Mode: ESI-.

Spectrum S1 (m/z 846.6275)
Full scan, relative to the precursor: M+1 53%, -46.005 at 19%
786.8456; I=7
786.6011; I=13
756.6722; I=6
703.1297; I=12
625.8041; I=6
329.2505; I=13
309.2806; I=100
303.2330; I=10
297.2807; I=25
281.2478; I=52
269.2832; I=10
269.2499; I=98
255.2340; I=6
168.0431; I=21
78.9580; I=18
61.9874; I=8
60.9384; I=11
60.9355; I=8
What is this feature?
Fragments are those of a phosphatidylcholine. Mass fits PC 17:0_20:1, C45H88NO8P, as [M+HCOO]-. Retention 11.6 min.
Fragment ions: 168.0431 C4H11NO4P-; 255.2340 C16H31O2-; 269.2499 C17H33O2-; 297.2807 C19H37O2-; 309.2806 C20H37O2-; 329.2505 C22H33O2-

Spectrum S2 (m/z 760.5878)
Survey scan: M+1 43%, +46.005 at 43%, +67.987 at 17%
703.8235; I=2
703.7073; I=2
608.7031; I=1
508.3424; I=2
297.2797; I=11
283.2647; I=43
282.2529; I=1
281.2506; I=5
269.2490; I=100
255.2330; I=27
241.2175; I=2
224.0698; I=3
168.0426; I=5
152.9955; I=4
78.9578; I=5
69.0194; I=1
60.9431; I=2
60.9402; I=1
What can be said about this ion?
C42H83NO8P-; most likely C42H84NO8P as [M-H]-. No structure assigned. Retention 11.6 min.
Fragment ions: 255.2330 C16H31O2-; 269.2490 C17H33O2-; 281.2506 C18H33O2-; 283.2647 C18H35O2-

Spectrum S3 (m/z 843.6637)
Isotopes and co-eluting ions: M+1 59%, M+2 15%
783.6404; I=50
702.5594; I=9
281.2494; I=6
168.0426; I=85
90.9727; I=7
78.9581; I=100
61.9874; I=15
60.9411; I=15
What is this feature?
SM 41:2;O2, C46H91N2O6P, [M+HCOO]-; sphingomyelin by its class-specific fragments. Retention 11.6 min.
Fragment ions: 168.0426 C8H8O4-•; 281.2494 C18H33O2-; 783.6404 C45H88N2O6P- (loss of C2H4O2)

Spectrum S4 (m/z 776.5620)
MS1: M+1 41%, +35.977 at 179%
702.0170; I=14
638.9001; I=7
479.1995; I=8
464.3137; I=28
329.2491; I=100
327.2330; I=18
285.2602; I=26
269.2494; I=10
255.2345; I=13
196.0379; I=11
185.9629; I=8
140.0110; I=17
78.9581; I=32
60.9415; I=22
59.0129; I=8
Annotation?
Unassigned. Retention 11.6 min.

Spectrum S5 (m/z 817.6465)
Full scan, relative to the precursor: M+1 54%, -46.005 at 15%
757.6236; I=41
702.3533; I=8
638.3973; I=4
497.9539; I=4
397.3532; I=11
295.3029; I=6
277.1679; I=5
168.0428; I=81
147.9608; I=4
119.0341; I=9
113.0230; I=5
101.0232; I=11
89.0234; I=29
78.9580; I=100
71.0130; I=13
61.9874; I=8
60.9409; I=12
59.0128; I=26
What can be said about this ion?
[M+HCOO]- of SM 39:1;O2, C44H89N2O6P (rule-based lipid annotation). Retention 11.7 min.
Fragment ions: 168.0428 C8H8O4-•; 757.6236 C43H86N2O6P- (loss of C2H4O2)

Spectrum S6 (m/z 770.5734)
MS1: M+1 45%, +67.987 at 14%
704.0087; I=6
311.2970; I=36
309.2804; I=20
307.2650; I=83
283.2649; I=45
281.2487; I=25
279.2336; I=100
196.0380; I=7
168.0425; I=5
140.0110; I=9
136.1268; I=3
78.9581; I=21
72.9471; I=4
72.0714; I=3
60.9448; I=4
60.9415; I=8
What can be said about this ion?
[M-H]- of PE 38:2, C43H82NO8P (rule-based lipid annotation). Retention 11.7 min.
Fragment ions: 196.0380 C5H11NO5P-; 279.2336 C18H31O2-; 283.2649 C18H35O2-; 307.2650 C20H35O2-; 309.2804 C20H37O2-; 311.2970 C20H39O2-

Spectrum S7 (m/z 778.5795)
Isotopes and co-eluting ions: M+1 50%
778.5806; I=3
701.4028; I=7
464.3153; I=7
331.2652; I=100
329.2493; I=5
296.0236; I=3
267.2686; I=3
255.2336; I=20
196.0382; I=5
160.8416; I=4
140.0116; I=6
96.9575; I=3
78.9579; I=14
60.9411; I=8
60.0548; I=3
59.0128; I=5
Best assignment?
C45H81NO7P-; most likely C45H82NO7P as [M-H]-. No structure assigned. Retention 11.8 min.
Fragment ions: 140.0116 C2H7NO4P-; 196.0382 C5H11NO5P-; 255.2336 C16H31O2-; 329.2493 C22H33O2-; 331.2652 C22H35O2-; 464.3153 C23H47NO6P-; 778.5806 C45H81NO7P- precursor

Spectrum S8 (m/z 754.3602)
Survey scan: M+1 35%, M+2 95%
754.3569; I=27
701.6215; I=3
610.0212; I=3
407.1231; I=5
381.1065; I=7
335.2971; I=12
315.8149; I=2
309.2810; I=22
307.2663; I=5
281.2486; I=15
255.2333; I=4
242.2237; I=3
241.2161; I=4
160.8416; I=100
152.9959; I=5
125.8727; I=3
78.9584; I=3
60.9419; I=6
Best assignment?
Not annotated. Retention 11.9 min.

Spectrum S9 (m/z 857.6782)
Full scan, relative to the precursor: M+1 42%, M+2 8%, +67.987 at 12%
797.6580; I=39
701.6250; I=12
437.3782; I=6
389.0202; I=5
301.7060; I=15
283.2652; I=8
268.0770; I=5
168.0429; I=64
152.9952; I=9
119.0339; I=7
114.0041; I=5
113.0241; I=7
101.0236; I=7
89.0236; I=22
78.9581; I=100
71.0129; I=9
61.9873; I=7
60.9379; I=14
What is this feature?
SM 42:2;O2, C47H93N2O6P, [M+HCOO]-; sphingomyelin by its class-specific fragments. Retention 11.9 min.
Fragment ions: 113.0241 C5H5O3-; 168.0429 C4H11NO4P-; 283.2652 C18H35O2-; 797.6580 C46H90N2O6P- (loss of C2H4O2)

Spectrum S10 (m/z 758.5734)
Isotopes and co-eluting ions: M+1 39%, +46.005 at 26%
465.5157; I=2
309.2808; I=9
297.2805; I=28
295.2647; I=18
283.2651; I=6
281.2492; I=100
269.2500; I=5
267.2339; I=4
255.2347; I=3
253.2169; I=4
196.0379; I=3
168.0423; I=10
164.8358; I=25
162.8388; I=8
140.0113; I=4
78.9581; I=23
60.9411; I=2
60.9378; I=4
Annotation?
Fragments are those of a phosphatidylethanolamine. Mass fits PE 18:1_19:0, C42H82NO8P, as [M-H]-. Double-bond positions are not determined. Retention 12.0 min.
Fragment ions: 267.2339 C17H31O2-; 269.2500 C17H33O2-; 281.2492 C18H33O2-; 283.2651 C18H35O2-; 295.2647 C19H35O2-; 297.2805 C19H37O2-; 309.2808 C20H37O2-

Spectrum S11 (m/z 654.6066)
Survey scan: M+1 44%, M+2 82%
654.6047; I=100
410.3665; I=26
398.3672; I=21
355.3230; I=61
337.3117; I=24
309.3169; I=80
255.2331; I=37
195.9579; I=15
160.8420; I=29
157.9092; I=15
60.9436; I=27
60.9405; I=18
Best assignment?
C40H80NO5-; most likely C40H81NO5 as [M-H]-. No structure assigned. Retention 12.3 min.
Fragment ions: 255.2331 C16H31O2-; 309.3169 C21H41O-; 337.3117 C22H41O2-; 355.3230 C22H43O3-; 410.3665 C25H48NO3-; 654.6047 C40H80NO5- precursor

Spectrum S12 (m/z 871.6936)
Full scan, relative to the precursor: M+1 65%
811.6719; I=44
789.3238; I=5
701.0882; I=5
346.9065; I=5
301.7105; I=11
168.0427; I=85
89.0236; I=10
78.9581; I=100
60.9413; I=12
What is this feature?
sphingomyelin; SM 43:2;O2; C48H95N2O6P; [M+HCOO]-. Retention 12.4 min.
Fragment ions: 168.0427 C8H8O4-•; 811.6719 C47H92N2O6P- (loss of C2H4O2)

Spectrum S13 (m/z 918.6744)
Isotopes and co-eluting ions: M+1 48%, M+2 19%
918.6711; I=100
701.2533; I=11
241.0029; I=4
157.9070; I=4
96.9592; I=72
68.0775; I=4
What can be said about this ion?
Unknown. Retention 12.4 min.

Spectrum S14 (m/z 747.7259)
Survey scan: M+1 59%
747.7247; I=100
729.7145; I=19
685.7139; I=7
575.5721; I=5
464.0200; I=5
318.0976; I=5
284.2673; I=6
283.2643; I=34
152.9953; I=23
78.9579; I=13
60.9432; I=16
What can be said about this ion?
No annotation. Retention 12.5 min.

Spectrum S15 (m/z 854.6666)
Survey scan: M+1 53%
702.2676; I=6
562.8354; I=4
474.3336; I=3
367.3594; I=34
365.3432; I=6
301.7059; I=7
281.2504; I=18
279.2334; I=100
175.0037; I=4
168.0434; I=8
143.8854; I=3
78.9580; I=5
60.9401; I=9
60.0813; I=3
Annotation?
C49H93NO8P-; most likely C49H94NO8P as [M-H]-. No structure assigned. Retention 12.7 min.
Candidates for C49H94NO8P [M-H]-, with the chance of each: CCCCCC=CCC=CCCCCCCCC(=O)OCC(COP(=O)(O)OCCN(C)C)OC(=O)CCCCCCCCCCCCCCCCCCCCCCC, p=19%; CCCCCC=CCC=CCCCCCCCC(=O)OC(COC(=O)CCCCCCCCCCCCCCCCCCCCCCC)COP(=O)(O)OCCN(C)C, p=19%; other, p=62%
Fragment ions: 168.0434 C4H11NO4P-; 279.2334 C18H31O2-; 281.2504 C18H33O2-; 365.3432 C24H45O2-; 367.3594 C24H47O2-

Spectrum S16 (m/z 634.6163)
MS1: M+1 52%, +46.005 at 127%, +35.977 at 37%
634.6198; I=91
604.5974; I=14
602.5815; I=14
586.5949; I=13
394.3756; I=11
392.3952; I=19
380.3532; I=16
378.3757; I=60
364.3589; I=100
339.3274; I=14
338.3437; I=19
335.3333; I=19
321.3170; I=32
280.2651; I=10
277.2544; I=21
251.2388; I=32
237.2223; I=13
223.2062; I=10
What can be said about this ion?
C41H80NO3-; most likely C41H81NO3 as [M-H]-. No structure assigned. Retention 12.9 min.
Fragment ions: 251.2388 C17H31O-; 277.2544 C19H33O-; 280.2651 C18H34NO-; 321.3170 C22H41O-; 335.3333 C23H43O-; 338.3437 C22H44NO-; 339.3274 C22H43O2-; 364.3589 C24H46NO-; 378.3757 C25H48NO-; 586.5949 C40H76NO- (loss of CH4O2); 634.6198 C41H80NO3- precursor

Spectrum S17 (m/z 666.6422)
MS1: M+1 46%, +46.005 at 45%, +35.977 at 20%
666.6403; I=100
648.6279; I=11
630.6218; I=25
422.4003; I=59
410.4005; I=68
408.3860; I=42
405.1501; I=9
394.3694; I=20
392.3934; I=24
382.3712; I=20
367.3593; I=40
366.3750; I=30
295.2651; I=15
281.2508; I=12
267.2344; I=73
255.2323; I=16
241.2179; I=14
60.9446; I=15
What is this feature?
C42H84NO4-; most likely C42H85NO4 as [M-H]-. No structure assigned. Retention 13.0 min.
Fragment ions: 241.2179 C15H29O2-; 267.2344 C17H31O2-; 281.2508 C18H33O2-; 295.2651 C19H35O2-; 366.3750 C24H48NO-; 367.3593 C24H47O2-; 382.3712 C24H48NO2-; 394.3694 C25H48NO2-; 408.3860 C26H50NO2-; 630.6218 C42H80NO2- (loss of 2 H2O); 666.6403 C42H84NO4- precursor

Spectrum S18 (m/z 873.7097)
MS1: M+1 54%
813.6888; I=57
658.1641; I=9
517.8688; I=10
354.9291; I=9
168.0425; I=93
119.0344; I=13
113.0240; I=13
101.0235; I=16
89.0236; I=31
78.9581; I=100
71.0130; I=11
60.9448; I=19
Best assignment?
[M+HCOO]- of SM 43:1;O2, C48H97N2O6P (rule-based lipid annotation). Only the total of carbons and double bonds is known. Retention 13.0 min.
Fragment ions: 113.0240 C5H5O3-; 813.6888 C47H94N2O6P- (loss of C2H4O2)

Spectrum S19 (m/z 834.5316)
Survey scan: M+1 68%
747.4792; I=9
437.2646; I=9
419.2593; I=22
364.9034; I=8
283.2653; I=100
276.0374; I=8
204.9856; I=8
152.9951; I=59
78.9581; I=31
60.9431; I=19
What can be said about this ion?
C46H77NO10P-; most likely C46H78NO10P as [M-H]-. No structure assigned. Retention 13.1 min.
Fragment ions: 283.2653 C18H35O2-; 419.2593 C21H40O6P-

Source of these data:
Species: Danio rerio
Instrument: Thermo Q Exactive HF-X Orbitrap
Genotype: tango2 mutant
Method: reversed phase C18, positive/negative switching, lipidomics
Time: 4 weeks
Material: muscle
Sample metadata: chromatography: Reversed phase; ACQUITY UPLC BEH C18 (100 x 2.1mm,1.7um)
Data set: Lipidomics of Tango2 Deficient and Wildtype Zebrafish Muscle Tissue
